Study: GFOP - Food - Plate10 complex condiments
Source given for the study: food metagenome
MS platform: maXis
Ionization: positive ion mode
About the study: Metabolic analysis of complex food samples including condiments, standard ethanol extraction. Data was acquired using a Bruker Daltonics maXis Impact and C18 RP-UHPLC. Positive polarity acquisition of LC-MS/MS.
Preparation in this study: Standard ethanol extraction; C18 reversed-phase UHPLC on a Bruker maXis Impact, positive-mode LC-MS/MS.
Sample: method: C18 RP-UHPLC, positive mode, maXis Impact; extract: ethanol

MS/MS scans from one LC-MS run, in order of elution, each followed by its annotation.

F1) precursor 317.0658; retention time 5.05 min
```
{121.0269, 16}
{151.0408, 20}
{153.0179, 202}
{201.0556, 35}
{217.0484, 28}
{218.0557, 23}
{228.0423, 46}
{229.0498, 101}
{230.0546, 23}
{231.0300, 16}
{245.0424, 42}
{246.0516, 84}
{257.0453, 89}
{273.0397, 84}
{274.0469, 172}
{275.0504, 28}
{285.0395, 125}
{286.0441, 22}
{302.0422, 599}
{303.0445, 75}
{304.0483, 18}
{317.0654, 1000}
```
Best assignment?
Ion formula C16H13O7+; adduct and structure open. Confidence 1.00.
Peak assignments: 153.0179 C7H5O4+; 217.0484 C12H9O4+; 229.0498 C13H9O4+; 246.0516 C13H10O5+•; 273.0397 C14H9O6+; 274.0469 C14H10O6+•; 285.0395 C15H9O6+; 302.0422 C15H10O7+•; 317.0654 precursor

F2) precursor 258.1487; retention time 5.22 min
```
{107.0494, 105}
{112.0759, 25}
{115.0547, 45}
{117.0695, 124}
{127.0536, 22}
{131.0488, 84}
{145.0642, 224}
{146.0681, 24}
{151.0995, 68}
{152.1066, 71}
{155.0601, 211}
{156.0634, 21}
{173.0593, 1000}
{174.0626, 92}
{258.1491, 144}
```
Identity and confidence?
Ion formula C16H20NO2+; adduct and structure open. Confidence 1.00.
Peak assignments: 107.0494 C7H7O+; 115.0547 C9H7+; 117.0695 C9H9+; 131.0488 C9H7O+; 145.0642 C10H9O+; 152.1066 C9H14NO+; 173.0593 C11H9O2+; 258.1491 precursor

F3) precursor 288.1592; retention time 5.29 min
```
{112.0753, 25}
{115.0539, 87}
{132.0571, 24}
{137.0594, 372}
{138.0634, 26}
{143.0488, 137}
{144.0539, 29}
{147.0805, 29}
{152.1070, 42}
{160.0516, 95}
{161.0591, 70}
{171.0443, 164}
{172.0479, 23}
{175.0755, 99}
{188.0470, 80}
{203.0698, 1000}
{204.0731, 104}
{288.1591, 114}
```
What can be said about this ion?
Ion formula C17H22NO3+; adduct and structure open. Confidence 1.00.
Peak assignments: 115.0539 C9H7+; 137.0594 C8H9O2+; 143.0488 C10H7O+; 152.1070 C9H14NO+; 161.0591 C10H9O2+; 171.0443 C11H7O2+; 175.0755 C11H11O2+; 203.0698 C12H11O3+; 288.1591 precursor

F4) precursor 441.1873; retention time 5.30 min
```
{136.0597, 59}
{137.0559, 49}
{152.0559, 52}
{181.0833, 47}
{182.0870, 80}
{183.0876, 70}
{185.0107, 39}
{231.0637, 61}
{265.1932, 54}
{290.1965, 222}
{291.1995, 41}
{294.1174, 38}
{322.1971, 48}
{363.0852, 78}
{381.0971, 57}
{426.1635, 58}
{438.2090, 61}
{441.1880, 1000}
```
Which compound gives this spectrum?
Unassigned.

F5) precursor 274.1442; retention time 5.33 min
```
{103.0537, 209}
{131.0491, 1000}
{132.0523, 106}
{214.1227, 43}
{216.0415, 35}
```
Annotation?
Ion formula C16H20NO3+; adduct and structure open. Confidence 1.00.
Peak assignments: 103.0537 C8H7+; 131.0491 C9H7O+; 214.1227 C14H16NO+

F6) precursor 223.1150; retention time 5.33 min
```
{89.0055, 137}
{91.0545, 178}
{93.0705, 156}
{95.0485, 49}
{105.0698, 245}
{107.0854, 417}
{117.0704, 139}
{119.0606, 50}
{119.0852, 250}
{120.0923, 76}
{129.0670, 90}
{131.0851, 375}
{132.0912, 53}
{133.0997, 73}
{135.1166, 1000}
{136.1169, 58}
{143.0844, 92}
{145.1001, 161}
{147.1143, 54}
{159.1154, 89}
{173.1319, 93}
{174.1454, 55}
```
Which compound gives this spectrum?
Ion formula C13H19OS+; adduct and structure open. Confidence 0.98.
Ranked candidates for C13H18OS [M+H]+: 0.26 3-sulfanyl-1-(2,3,5,6-tetramethylphenyl)propan-1-one, Cc1cc(C)c(C)c(C(=O)CCS)c1C; 0.74 something else
Peak assignments: 89.0055 C3H5OS+; 91.0545 C7H7+; 93.0705 C7H9+; 95.0485 C6H7O+; 105.0698 C8H9+; 107.0854 C8H11+; 117.0704 C9H9+; 119.0852 C9H11+; 131.0851 C10H11+; 135.1166 C10H15+; 143.0844 C11H11+; 145.1001 C11H13+; 173.1319 C13H17+

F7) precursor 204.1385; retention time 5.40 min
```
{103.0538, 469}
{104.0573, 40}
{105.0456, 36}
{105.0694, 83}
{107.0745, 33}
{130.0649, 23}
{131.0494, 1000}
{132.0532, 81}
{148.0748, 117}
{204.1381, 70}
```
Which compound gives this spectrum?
C13H18NO+; most likely C13H17NO as [M+H]+. No structure assigned. Confidence 0.99.
Ranked candidates for C13H17NO [M+H]+: 0.35 CC(C)CNC(=O)C=Cc1ccccc1; 0.08 N-butyl-3-phenylprop-2-enamide, CCCCNC(=O)C=Cc1ccccc1; 0.57 something else
Peak assignments: 103.0538 C8H7+; 105.0694 C8H9+; 131.0494 C9H7O+; 148.0748 C9H10NO+; 204.1381 precursor

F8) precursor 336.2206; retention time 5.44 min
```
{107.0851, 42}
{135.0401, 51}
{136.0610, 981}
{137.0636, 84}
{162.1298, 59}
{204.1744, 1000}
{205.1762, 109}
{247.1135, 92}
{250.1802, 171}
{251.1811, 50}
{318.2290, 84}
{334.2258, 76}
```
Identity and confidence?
Unknown.

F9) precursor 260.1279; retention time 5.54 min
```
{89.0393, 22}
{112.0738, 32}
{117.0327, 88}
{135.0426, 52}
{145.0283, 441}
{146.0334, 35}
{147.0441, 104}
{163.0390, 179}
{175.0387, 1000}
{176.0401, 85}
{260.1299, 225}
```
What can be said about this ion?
Level 2: Ilepcimide | C15H17NO3 | [M+H]+ | c1cc(C=CC(=O)N2CCCCC2)cc2c1OCO2.
Peak assignments: 89.0393 C7H5+; 117.0327 C8H5O+; 145.0283 C9H5O2+; 147.0441 C9H7O2+ coumaroyl acylium; 163.0390 C9H7O3+ caffeoyl acylium; 175.0387 C10H7O3+; 260.1299 precursor

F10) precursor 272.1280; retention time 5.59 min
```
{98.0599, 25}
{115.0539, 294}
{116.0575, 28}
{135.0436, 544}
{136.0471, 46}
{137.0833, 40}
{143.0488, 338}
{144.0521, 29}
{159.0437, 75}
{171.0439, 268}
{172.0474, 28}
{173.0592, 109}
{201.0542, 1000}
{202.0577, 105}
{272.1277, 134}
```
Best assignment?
Piperyline, C16H17NO3, [M+H]+, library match (level 2). SMILES O=C(C=CC=Cc1ccc2c(c1)OCO2)N1CCCC1.
Peak assignments: 98.0599 C5H8NO+; 115.0539 C9H7+; 135.0436 C8H7O2+; 143.0488 C10H7O+; 159.0437 C10H7O2+; 171.0439 C11H7O2+; 173.0592 C11H9O2+; 201.0542 C12H9O3+; 272.1277 precursor

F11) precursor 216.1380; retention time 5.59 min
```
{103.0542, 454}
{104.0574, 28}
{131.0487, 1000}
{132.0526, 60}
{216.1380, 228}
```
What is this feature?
Ion formula C14H18NO+; adduct and structure open. Confidence 1.00.
Peak assignments: 103.0542 C8H7+; 131.0487 C9H7O+; 216.1380 precursor

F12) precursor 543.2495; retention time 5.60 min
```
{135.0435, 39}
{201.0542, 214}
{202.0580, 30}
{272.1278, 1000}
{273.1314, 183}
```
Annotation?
Ion formula C32H35N2O6+; adduct and structure open. Likely class: Benzodioxoles. Confidence 1.00.
Peak assignments: 201.0542 C12H9O3+; 272.1278 C16H18NO3+

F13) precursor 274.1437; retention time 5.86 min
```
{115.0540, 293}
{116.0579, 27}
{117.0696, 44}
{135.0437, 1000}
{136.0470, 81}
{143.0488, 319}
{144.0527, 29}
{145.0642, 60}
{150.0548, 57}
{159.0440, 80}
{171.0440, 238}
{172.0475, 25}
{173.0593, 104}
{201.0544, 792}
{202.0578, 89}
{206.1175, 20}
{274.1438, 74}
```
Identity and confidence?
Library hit: Piperlonguminine; C16H19NO3; [M+H]+; C(=CC=CC(=O)NCC(C)C)c1ccc2c(c1)OCO2.
Peak assignments: 115.0540 C9H7+; 117.0696 C9H9+; 135.0437 C8H7O2+; 143.0488 C10H7O+; 145.0642 C10H9O+; 150.0548 C8H8NO2+; 159.0440 C10H7O2+; 171.0440 C11H7O2+; 173.0593 C11H9O2+; 201.0544 C12H9O3+; 206.1175 C12H16NO2+; 274.1438 precursor

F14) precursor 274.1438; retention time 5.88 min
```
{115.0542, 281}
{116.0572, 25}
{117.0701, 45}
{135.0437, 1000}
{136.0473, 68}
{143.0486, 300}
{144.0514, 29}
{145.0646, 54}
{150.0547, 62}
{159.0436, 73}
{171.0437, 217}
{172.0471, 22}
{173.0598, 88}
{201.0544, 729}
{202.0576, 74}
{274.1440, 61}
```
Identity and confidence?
Neutral formula C16H19NO3 ([M+H]+); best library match Piperlonguminine, SMILES CC(C)CNC(=O)C=CC=Cc1ccc2c(c1)OCO2.
Peak assignments: 115.0542 C9H7+; 117.0701 C9H9+; 135.0437 C8H7O2+; 143.0486 C10H7O+; 145.0646 C10H9O+; 150.0547 C8H8NO2+; 159.0436 C10H7O2+; 171.0437 C11H7O2+; 173.0598 C11H9O2+; 201.0544 C12H9O3+; 274.1440 precursor

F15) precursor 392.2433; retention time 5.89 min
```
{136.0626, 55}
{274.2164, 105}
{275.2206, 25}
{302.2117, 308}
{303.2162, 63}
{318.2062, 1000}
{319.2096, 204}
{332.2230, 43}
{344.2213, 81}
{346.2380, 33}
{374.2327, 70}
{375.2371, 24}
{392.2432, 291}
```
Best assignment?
Tentative composition C22H34NO5+. Confidence 0.86.
Peak assignments: 274.2164 C18H28NO+; 302.2117 C19H28NO2+; 318.2062 C19H28NO3+; 344.2213 C21H30NO3+; 374.2327 C22H32NO4+; 392.2432 precursor

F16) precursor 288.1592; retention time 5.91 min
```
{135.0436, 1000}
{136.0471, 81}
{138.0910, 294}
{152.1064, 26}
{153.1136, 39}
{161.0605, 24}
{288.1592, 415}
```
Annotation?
C17H21NO3, seen as [M+H]+. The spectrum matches Piperanine, O=C(C=CCCc1ccc2c(c1)OCO2)N1CCCCC1 (MSI level 2).
Peak assignments: 135.0436 C8H7O2+ methylenedioxybenzyl or methoxybenzoyl; 138.0910 C8H12NO+; 152.1064 C9H14NO+; 288.1592 precursor

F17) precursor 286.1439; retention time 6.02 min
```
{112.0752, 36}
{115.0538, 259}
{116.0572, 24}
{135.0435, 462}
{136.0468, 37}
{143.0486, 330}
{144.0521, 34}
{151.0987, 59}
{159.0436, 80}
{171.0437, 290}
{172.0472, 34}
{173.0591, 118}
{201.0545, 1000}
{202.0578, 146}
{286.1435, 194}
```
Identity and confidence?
[M+H]+, C17H19NO3, C(=CC=CC(=O)N1CCCCC1)c1ccc2c(c1)OCO2, Piperine [level 2].
Peak assignments: 112.0752 C6H10NO+; 115.0538 C9H7+; 135.0435 C8H7O2+; 143.0486 C10H7O+; 159.0436 C10H7O2+; 171.0437 C11H7O2+; 173.0591 C11H9O2+; 201.0545 C12H9O3+; 286.1435 precursor

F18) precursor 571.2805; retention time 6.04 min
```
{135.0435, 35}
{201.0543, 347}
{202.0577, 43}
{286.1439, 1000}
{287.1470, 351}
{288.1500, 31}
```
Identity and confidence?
Ion formula C34H39N2O6+; adduct and structure open. Likely class: Benzodioxoles. Confidence 1.00.
Peak assignments: 201.0543 C12H9O3+; 286.1439 C17H20NO3+

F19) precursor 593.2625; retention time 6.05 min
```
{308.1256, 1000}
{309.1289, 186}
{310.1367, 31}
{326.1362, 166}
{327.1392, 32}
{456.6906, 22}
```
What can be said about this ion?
Ion formula C34H38N2NaO6+; adduct and structure open. Confidence 0.96.
Peak assignments: 308.1256 C17H19NNaO3+; 326.1362 C17H21NNaO4+

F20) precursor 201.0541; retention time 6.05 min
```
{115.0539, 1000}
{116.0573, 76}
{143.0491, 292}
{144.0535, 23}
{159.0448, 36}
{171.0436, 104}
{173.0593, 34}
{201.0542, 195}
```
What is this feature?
Ion formula C12H9O3+; adduct and structure open. Confidence 1.00.
Ranked candidates: 0.30 Piperic Acid, O=C(O)C=CC=Cc1ccc2c(c1)OCO2 as [M+H-H2O]+; 0.03 4-(1,3-benzodioxol-5-ylmethylidene)cyclobut-2-en-1-one, O=C1C=CC1=Cc1ccc2c(c1)OCO2 as [M+H]+; 0.67 something else
Peak assignments: 115.0539 C9H7+; 143.0491 C10H7O+; 171.0436 C11H7O2+; 201.0542 precursor

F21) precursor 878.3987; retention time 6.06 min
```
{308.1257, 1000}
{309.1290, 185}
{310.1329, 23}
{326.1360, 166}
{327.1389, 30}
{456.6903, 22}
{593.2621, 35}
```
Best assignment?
No confident match or formula.

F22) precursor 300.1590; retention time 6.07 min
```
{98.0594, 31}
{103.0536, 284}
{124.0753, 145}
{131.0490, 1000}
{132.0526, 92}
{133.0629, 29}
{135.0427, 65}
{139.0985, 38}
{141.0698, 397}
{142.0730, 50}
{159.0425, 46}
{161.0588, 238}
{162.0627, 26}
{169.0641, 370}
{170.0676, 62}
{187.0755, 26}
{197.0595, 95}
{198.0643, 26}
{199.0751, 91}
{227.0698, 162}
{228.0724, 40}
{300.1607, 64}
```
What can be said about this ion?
C18H22NO3+; most likely C18H21NO3 as [M+H]+. No structure assigned. Confidence 0.98.
Peak assignments: 103.0536 C8H7+; 124.0753 C7H10NO+; 131.0490 C9H7O+; 141.0698 C11H9+; 161.0588 C10H9O2+; 169.0641 C12H9O+; 197.0595 C13H9O2+; 199.0751 C13H11O2+; 227.0698 C14H11O3+; 300.1607 precursor

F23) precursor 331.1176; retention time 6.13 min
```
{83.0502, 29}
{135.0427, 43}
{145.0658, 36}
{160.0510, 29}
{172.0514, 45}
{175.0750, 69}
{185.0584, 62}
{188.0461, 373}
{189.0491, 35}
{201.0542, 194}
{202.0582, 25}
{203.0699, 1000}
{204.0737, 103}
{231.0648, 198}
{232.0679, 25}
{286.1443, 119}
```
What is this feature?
C18H19O6+; most likely C18H18O6 as [M+H]+. No structure assigned. Confidence 0.92.
Peak assignments: 175.0750 C11H11O2+; 185.0584 C12H9O2+; 188.0461 C11H8O3+•; 201.0542 C12H9O3+; 203.0699 C12H11O3+; 231.0648 C13H11O4+

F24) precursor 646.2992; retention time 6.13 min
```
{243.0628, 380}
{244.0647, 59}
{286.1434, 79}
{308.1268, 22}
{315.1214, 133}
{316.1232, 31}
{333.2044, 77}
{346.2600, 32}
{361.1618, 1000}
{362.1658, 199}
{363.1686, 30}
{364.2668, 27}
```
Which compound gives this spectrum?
Not annotated.

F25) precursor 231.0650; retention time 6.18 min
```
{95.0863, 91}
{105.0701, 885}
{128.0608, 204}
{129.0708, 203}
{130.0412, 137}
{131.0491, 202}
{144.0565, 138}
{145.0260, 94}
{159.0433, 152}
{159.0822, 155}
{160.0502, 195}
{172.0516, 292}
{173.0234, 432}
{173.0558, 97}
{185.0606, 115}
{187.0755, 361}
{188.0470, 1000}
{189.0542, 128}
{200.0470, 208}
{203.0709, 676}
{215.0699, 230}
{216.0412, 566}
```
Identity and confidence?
Ion formula C13H11O4+; adduct and structure open. Confidence 1.00. Co-elutes with F23, which gives this ion as a fragment: possibly formed in the source.
Peak assignments: 128.0608 C10H8+•; 130.0412 C9H6O+•; 131.0491 C9H7O+; 144.0565 C10H8O+•; 159.0433 C10H7O2+; 172.0516 C11H8O2+•; 187.0755 C12H11O2+; 188.0470 C11H8O3+•; 189.0542 C11H9O3+; 200.0470 C12H8O3+•; 216.0412 C12H8O4+•
